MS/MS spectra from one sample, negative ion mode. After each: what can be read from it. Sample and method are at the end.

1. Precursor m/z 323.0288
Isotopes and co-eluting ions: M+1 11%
78.959 999 O3P-
94.996 84
96.969 372 H2O4P-
122.917 99
Call: Ion C9H12N2O9P-, likely [M-H]- of C9H13N2O9P; structure open. (p = 0.93). tR 714 s. Collision energy 77.
Structure candidates for C9H13N2O9P [M-H]-, most likely first: Uridine monophosphate, O=c1nc(O)ccn1C1OC(COP(=O)(O)O)C(O)C1O 0.11; pseudouridine 5'-phosphate, O=c1[nH]cc(C2OC(COP(=O)(O)O)C(O)C2O)c(=O)[nH]1 0.09; other 0.80

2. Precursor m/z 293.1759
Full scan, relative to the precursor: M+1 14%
71.014 155 C3H3O2-
220.148 450 C14H20O2-•
221.155 999 C14H21O2- (loss of C3H4O2)
236.105 566 C13H16O4-•
Call: Ion C17H25O4-, likely [M-H]- of C17H26O4; structure open. (p = 0.98). tR 716 s. Collision energy 77.
Structure candidates for C17H26O4 [M-H]-, most likely first: CC(C)(C)C1=CC(O)(CCC(=O)O)C=C(C(C)(C)C)C1=O 0.37; CCOC(=O)C1=CC(O)(C(C)(C)C)C(=O)C(C(C)(C)C)=C1 0.04; (3,5-ditert-butyl-4-hydroxyphenyl) 3-hydroxypropanoate, CC(C)(C)c1cc(OC(=O)CCO)cc(C(C)(C)C)c1O 0.04; other 0.55

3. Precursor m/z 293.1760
68.041 137
73.040 119
129.944 137
220.148 474 C14H20O2-•
221.155 999 C14H21O2- (loss of C3H4O2)
236.077 129
236.105 543 C13H16O4-•
245.061 151
Call: Ion C17H25O4-, likely [M-H]- of C17H26O4; structure open. (p = 0.93). tR 719 s. Collision energy 77.
Structure candidates for C17H26O4 [M-H]-, most likely first: CC(C)(C)C1=CC(O)(CCC(=O)O)C=C(C(C)(C)C)C1=O 0.11; (3,5-ditert-butyl-4-hydroxyphenyl) 3-hydroxypropanoate, CC(C)(C)c1cc(OC(=O)CCO)cc(C(C)(C)C)c1O 0.08; other 0.81

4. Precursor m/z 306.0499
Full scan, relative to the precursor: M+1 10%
78.959 999 O3P- metaphosphate
83.016 41
86.091 42
89.989 41
91.007 42
96.969 227 H2O4P- dihydrogen phosphate
110.036 120 C4H4N3O-
128.036 54
129.167 42
130.956 41
143.047 159
176.995 48 C5H6O5P-
195.007 148 C5H8O6P-
306.050 64 C9H13N3O7P- (precursor)
Call: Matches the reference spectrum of 2'-deoxycytidine 5'-monophosphate. Formula C9H14N3O7P, ion [M-H]-, structure Nc1ccn(C2CC(O)C(COP(=O)(O)O)O2)c(=O)n1. No standard was run, so an isomer is possible. (Pyrimidine nucleotides). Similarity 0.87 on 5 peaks. tR 729 s. Collision energy 77.

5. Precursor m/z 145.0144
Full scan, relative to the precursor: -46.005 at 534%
57.035 353 C3H5O- (loss of C2O4)
87.042 333
87.048 337
101.025 999 C4H5O3- (loss of CO2)
101.061 613
Call: Composition C5H5O5-; not identified further. (p = 1.00). tR 722 s. Collision energy 77.

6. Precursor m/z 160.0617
92.084 331
98.062 502 C5H8NO- (loss of CH2O3)
116.072 999 C5H10NO2- (loss of CO2)
143.057 343
Call: Composition C6H10NO4-; not identified further. (p = 1.00). tR 714 s. Collision energy 77.

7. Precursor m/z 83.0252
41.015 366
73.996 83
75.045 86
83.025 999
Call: Composition C3H3N2O-; not identified further. (p = 1.00). tR 715 s. Collision energy 77.
Structure candidates for C3H4N2O [M-H]-, most likely first: 1,3-Dihydroimidazol-2-one, O=c1[nH]cc[nH]1 0.26; Cyanoacetamide, N#CCC(N)=O 0.06; 4H-1,3-oxazol-5-imine, N=C1CN=CO1 0.05; other 0.63

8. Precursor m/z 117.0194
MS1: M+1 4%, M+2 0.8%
73.030 999 C3H5O2- (loss of CO2)
99.009 90 C4H3O3- (loss of H2O)
117.020 412 C4H5O4- (precursor)
Call: Ion C4H5O4-, likely [M-H]- of C4H6O4; structure open. (p = 0.99). tR 716 s. Collision energy 77.
Structure candidates for C4H6O4 [M-H]-, most likely first: Succinic acid, O=C(O)CCC(=O)O 0.36; other 0.64

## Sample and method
Source: Escherichia coli
Instrument: Thermo Orbitrap Exploris 240
Preparation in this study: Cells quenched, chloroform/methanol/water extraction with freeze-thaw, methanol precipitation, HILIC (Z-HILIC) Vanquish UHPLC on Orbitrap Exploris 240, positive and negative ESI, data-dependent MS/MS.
Material: bacterial cell pellet
Time: 0 h
Treatment: untreated growth control
Strain: clinical isolate
Data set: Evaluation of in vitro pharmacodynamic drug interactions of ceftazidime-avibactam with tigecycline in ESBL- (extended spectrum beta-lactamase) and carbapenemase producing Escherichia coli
